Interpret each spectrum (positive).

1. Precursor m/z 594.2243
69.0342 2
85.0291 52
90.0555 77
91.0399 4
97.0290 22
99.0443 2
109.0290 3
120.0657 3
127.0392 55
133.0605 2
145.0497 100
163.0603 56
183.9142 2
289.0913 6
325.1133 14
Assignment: The ion is C21H40NO18+. Class: Organooxygen compounds. It comes off at 111 s.
Annotated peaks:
85.0291 C4H5O2+
91.0399 C3H7O3+
97.0290 C5H5O2+
127.0392 C6H7O3+
145.0497 C6H9O4+
163.0603 C6H11O5+
325.1133 C12H21O10+

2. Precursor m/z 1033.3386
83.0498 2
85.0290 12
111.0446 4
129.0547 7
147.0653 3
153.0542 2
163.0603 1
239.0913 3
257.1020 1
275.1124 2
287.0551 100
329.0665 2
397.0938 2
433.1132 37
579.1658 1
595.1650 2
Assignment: The ion is C45H61O27+. It comes off at 220 s.
Annotated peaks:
85.0290 C4H5O2+
111.0446 C6H7O2+
129.0547 C6H9O3+
287.0551 C15H11O6+
433.1132 C21H21O10+

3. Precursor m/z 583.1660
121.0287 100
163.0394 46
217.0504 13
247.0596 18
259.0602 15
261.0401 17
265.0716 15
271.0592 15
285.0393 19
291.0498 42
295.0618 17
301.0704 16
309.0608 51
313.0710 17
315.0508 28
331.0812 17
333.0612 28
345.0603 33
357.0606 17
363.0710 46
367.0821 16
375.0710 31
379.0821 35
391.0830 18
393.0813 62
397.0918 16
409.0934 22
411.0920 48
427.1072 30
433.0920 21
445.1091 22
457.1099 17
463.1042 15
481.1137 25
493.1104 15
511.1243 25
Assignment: C26H31O15+; most likely C26H30O15 as [M+H]+. No structure assigned. It comes off at 221 s.
Structure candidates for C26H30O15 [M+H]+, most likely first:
O=C(CC(=O)c1c(O)c(C2OCC(O)C(O)C2O)c(O)c(C2OC(CO)C(O)C(O)C2O)c1O)c1ccc(O)cc1 (0.12)
other (0.88)
Annotated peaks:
121.0287 C7H5O2+
163.0394 C9H7O3+
217.0504 C12H9O4+
259.0602 C14H11O5+
261.0401 C13H9O6+
265.0716 C13H13O6+
285.0393 C15H9O6+
291.0498 C14H11O7+
295.0618 C17H11O5+
301.0704 C16H13O6+
309.0608 C14H13O8+
313.0710 C17H13O6+
315.0508 C16H11O7+
331.0812 C17H15O7+
333.0612 C16H13O8+
345.0603 C17H13O8+
357.0606 C18H13O8+
363.0710 C17H15O9+
375.0710 C18H15O9+
393.0813 C18H17O10+
411.0920 C18H19O11+
433.0920 C24H17O8+
463.1042 C25H19O9+
481.1137 C25H21O10+
511.1243 C26H23O11+ loss of H8O4

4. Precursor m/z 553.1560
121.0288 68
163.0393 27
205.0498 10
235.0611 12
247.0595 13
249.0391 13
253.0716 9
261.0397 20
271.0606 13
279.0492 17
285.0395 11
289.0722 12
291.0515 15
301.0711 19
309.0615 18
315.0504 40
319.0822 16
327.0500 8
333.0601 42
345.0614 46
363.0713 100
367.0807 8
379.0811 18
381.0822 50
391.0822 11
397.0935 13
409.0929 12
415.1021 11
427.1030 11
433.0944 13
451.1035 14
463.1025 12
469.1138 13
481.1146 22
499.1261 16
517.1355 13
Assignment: C25H29O14+; most likely C25H28O14 as [M+H]+. No structure assigned. It comes off at 235 s.
Annotated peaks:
121.0288 C7H5O2+
163.0393 C9H7O3+
205.0498 C11H9O4+
235.0611 C12H11O5+
249.0391 C12H9O6+
253.0716 C12H13O6+
261.0397 C13H9O6+
271.0606 C15H11O5+
285.0395 C15H9O6+
289.0722 C15H13O6+
291.0515 C14H11O7+
301.0711 C16H13O6+
309.0615 C14H13O8+
315.0504 C16H11O7+
319.0822 C16H15O7+
327.0500 C17H11O7+
345.0614 C17H13O8+
363.0713 C17H15O9+
381.0822 C17H17O10+
391.0822 C22H15O7+
409.0929 C22H17O8+
415.1021 C21H19O9+
427.1030 C22H19O9+
451.1035 C24H19O9+
463.1025 C25H19O9+ loss of H10O5
469.1138 C24H21O10+ loss of CH8O4
481.1146 C25H21O10+ loss of H8O4
499.1261 C25H23O11+ loss of 3 H2O
517.1355 C25H25O12+ loss of 2 H2O

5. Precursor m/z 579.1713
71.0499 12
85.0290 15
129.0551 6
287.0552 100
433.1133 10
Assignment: C27H30O14, seen as [M+H]+. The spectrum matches Kaempferitrin, CC1OC(Oc2cc(O)c3c(=O)c(OC4OC(C)C(O)C(O)C4O)c(-c4ccc(O)cc4)oc3c2)C(O)C(O)C1O (MSI level 2). A positional isomer or stereoisomer could give the same spectrum. It comes off at 241 s.
Annotated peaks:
71.0499 C4H7O+
85.0290 C4H5O2+
129.0551 C6H9O3+
287.0552 C15H11O6+
433.1133 C21H21O10+

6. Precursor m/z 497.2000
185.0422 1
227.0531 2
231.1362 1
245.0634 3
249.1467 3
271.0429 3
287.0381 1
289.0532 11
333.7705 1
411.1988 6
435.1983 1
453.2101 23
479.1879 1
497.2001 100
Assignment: C22H34NaO11+; most likely C22H34O11 as [M+Na]+. No structure assigned. It comes off at 250 s.
Annotated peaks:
227.0531 C8H12NaO6+
245.0634 C8H14NaO7+
249.1467 C13H22NaO3+
271.0429 C9H12NaO8+
289.0532 C9H14NaO9+
411.1988 C19H32NaO8+ loss of C3H2O3
453.2101 C21H34NaO9+ loss of CO2
497.2001 precursor

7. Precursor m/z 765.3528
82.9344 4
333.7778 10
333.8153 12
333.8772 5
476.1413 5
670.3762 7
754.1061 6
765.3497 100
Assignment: Unassigned. It comes off at 260 s.

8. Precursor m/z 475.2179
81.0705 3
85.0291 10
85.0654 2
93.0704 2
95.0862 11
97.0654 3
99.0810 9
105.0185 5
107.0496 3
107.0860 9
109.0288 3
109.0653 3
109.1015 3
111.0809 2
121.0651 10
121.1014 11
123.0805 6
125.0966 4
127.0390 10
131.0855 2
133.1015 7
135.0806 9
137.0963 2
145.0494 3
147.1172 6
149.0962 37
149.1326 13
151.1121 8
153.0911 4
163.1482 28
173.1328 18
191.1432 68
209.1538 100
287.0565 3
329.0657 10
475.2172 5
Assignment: C22H35O11+; most likely C22H34O11 as [M+H]+. No structure assigned. It comes off at 263 s.
Annotated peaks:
85.0291 C4H5O2+
95.0862 C7H11+
99.0810 C6H11O+
105.0185 C3H5O4+
107.0860 C8H11+
121.0651 C8H9O+
121.1014 C9H13+
123.0805 C8H11O+
127.0390 C6H7O3+
133.1015 C10H13+
135.0806 C9H11O+
147.1172 C11H15+
149.0962 C10H13O+
149.1326 C11H17+
151.1121 C10H15O+
163.1482 C12H19+
173.1328 C13H17+
191.1432 C13H19O+
209.1538 C13H21O2+
475.2172 precursor

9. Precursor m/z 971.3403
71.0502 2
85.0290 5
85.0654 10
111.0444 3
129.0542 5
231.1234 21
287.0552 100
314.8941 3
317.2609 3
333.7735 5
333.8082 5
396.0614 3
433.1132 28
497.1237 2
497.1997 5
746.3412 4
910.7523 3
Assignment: C44H59O24+; most likely C44H58O24 as [M+H]+. No structure assigned. It comes off at 264 s.
Annotated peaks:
85.0290 C4H5O2+
85.0654 C5H9O+
129.0542 C6H9O3+
231.1234 C11H19O5+
287.0552 C15H11O6+
433.1132 C21H21O10+

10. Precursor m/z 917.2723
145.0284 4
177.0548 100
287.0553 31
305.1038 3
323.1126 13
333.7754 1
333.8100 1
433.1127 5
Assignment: The ion is C43H49O22+. Class: Flavonoids. It comes off at 265 s.
Annotated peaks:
177.0548 C10H9O3+
287.0553 C15H11O6+
323.1126 C16H19O7+
433.1127 C21H21O10+

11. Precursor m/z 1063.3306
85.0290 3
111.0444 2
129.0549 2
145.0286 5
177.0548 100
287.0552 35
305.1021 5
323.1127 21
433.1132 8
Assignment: The ion is C49H59O26+. It comes off at 265 s.
Annotated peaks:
145.0286 C9H5O2+
177.0548 C10H9O3+
287.0552 C15H11O6+
305.1021 C16H17O6+
323.1127 C16H19O7+
433.1132 C21H21O10+

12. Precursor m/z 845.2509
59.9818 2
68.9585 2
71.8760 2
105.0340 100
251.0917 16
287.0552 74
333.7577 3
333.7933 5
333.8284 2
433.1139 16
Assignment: The ion is C40H45O20+. It comes off at 267 s.
Annotated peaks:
105.0340 C7H5O+
251.0917 C13H15O5+
287.0552 C15H11O6+
433.1139 C21H21O10+

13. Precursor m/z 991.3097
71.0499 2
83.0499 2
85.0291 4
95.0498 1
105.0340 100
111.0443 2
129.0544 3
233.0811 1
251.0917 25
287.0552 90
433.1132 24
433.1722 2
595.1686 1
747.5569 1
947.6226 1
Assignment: The ion is C46H55O24+. It comes off at 268 s.
Annotated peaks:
85.0291 C4H5O2+
105.0340 C7H5O+
251.0917 C13H15O5+
287.0552 C15H11O6+
433.1132 C21H21O10+

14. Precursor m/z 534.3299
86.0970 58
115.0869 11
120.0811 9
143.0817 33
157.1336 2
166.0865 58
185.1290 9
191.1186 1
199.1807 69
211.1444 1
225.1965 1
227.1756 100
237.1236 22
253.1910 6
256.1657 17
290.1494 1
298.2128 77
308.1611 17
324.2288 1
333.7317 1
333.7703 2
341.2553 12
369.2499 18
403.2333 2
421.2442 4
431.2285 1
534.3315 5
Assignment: C27H44N5O6+; most likely C27H43N5O6 as [M+H]+. No structure assigned. It comes off at 276 s.
Structure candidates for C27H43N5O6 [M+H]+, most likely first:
CC(C)CC(N)C(=O)NC(CC(C)C)C(=O)NC(C)C(=O)NC(C)C(=O)NC(Cc1ccccc1)C(=O)O (in silico) (0.08)
CCC(C)C(N)C(=O)NC(CC(C)C)C(=O)NC(C)C(=O)NC(C)C(=O)NC(Cc1ccccc1)C(=O)O (in silico) (0.03)
other (0.89)
Annotated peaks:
86.0970 C5H12N+
115.0869 C5H11N2O+
120.0811 C8H10N+
143.0817 C6H11N2O2+
166.0865 C9H12NO2+
185.1290 C9H17N2O2+
199.1807 C11H23N2O+
227.1756 C12H23N2O2+
237.1236 C12H17N2O3+
253.1910 C14H25N2O2+
256.1657 C12H22N3O3+
298.2128 C15H28N3O3+
308.1611 C15H22N3O4+
341.2553 C17H33N4O3+
369.2499 C18H33N4O4+
534.3315 precursor

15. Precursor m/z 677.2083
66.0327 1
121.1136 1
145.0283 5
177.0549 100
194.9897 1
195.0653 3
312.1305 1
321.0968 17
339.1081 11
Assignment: [M+H-H2O]+ of C32H38O17: helonioside A, COc1cc(C=CC(=O)OCC2OC(CO)(OC3OC(CO)C(O)C(O)C3O)C(OC(=O)C=Cc3ccc(O)c(OC)c3)C2O)ccc1O, or an isomer much like it. Class: Cinnamic acids and derivatives. It comes off at 280 s.
Annotated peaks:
145.0283 C9H5O2+
177.0549 C10H9O3+
321.0968 C16H17O7+
339.1081 C16H19O8+

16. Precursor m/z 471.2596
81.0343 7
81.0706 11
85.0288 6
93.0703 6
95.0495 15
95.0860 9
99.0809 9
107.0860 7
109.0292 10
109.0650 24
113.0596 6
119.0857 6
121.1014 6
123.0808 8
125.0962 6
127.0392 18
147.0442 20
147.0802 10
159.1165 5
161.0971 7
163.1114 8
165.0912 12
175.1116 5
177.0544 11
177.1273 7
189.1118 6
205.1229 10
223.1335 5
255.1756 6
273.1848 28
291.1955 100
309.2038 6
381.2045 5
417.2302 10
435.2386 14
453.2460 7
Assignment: The ion is C24H39O9+. It comes off at 280 s.
Annotated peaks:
81.0343 C5H5O+
81.0706 C6H9+
85.0288 C4H5O2+
93.0703 C7H9+
95.0495 C6H7O+
95.0860 C7H11+
99.0809 C6H11O+
107.0860 C8H11+
109.0292 C6H5O2+
109.0650 C7H9O+
113.0596 C6H9O2+
119.0857 C9H11+
121.1014 C9H13+
123.0808 C8H11O+
125.0962 C8H13O+
127.0392 C6H7O3+
147.0442 C9H7O2+
147.0802 C10H11O+
159.1165 C12H15+
161.0971 C11H13O+
163.1114 C11H15O+
165.0912 C10H13O2+
175.1116 C12H15O+
177.0544 C10H9O3+
177.1273 C12H17O+
189.1118 C9H17O4+
205.1229 C13H17O2+
223.1335 C13H19O3+
255.1756 C18H23O+
273.1848 C18H25O2+
291.1955 C18H27O3+
435.2386 C24H35O7+ loss of 2 H2O

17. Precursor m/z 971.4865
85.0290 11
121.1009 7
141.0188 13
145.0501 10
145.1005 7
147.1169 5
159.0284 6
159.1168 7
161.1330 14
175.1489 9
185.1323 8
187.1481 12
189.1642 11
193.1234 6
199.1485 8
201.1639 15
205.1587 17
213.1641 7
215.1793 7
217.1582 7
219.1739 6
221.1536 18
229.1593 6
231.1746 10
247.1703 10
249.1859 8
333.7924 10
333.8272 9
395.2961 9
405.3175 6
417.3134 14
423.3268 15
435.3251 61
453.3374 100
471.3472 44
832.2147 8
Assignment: The ion is C48H75O20+. It comes off at 293 s.
Annotated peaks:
85.0290 C4H5O2+
121.1009 C9H13+
141.0188 C6H5O4+
145.0501 C6H9O4+
147.1169 C11H15+
159.0284 C6H7O5+
159.1168 C12H15+
161.1330 C12H17+
175.1489 C13H19+
185.1323 C14H17+
187.1481 C14H19+
189.1642 C14H21+
193.1234 C12H17O2+
199.1485 C15H19+
201.1639 C15H21+
205.1587 C14H21O+
213.1641 C16H21+
215.1793 C16H23+
217.1582 C15H21O+
219.1739 C15H23O+
221.1536 C14H21O2+
229.1593 C16H21O+
231.1746 C16H23O+
247.1703 C16H23O2+
249.1859 C16H25O2+
395.2961 C27H39O2+
405.3175 C29H41O+
423.3268 C29H43O2+
453.3374 C30H45O3+
471.3472 C30H47O4+

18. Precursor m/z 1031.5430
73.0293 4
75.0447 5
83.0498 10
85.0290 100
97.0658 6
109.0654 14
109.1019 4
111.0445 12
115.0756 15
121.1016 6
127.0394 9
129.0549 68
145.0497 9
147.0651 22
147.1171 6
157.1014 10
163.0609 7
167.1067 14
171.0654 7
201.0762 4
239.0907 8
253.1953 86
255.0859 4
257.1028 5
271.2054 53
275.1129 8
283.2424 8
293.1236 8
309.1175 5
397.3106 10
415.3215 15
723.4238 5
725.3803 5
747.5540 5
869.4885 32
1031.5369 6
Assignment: The ion is C51H83O21+. It comes off at 301 s.
Structure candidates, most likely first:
Protodioscin, CC(CCC1(O)OC2CC3C4CC=C5CC(OC6OC(CO)C(OC7OC(C)C(O)C(O)C7O)C(O)C6OC6OC(C)C(O)C(O)C6O)CCC5(C)C4CCC3(C)C2C1C)COC1OC(CO)C(O)C(O)C1O as [M+H-H2O]+ (0.29)
Pseudoprotodioscin, CC1=C(CCC(C)COC2OC(CO)C(O)C(O)C2O)OC2CC3C4CC=C5CC(OC6OC(CO)C(OC7OC(C)C(O)C(O)C7O)C(O)C6OC6OC(C)C(O)C(O)C6O)CCC5(C)C4CCC3(C)C12 as [M+H]+ (0.06)
CC(CCC1(O)OC2CC3C4CC=C5CC(OC6OC(CO)C(O)C(OC7OC(C)C(O)C(O)C7O)C6OC6OC(C)C(O)C(O)C6O)CCC5(C)C4CCC3(C)C2C1C)COC1OC(CO)C(O)C(O)C1O as [M+H-H2O]+ (0.04)
other (0.61)
Annotated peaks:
73.0293 C3H5O2+
75.0447 C3H7O2+
83.0498 C5H7O+
85.0290 C4H5O2+
97.0658 C6H9O+
109.0654 C7H9O+
109.1019 C8H13+
111.0445 C6H7O2+
115.0756 C6H11O2+
121.1016 C9H13+
127.0394 C6H7O3+
129.0549 C6H9O3+
145.0497 C6H9O4+
147.0651 C6H11O4+
147.1171 C11H15+
157.1014 C12H13+
163.0609 C6H11O5+
167.1067 C10H15O2+
171.0654 C8H11O4+
201.0762 C9H13O5+
253.1953 C19H25+
255.0859 C12H15O6+
257.1028 C12H17O6+
271.2054 C19H27O+
275.1129 C12H19O7+
283.2424 C21H31+
293.1236 C12H21O8+
397.3106 C27H41O2+
415.3215 C27H43O3+
725.3803 C30H61O19+
1031.5369 precursor

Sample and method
Organism: Melilotus officinalis
MS platform: Orbitrap Fusion
Study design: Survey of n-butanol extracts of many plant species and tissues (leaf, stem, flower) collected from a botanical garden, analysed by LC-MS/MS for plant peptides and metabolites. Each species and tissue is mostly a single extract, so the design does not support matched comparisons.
Material: leaf
Setting: botanical garden, adult live plants
Data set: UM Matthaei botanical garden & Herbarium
Tags: Plant peptides
Accession: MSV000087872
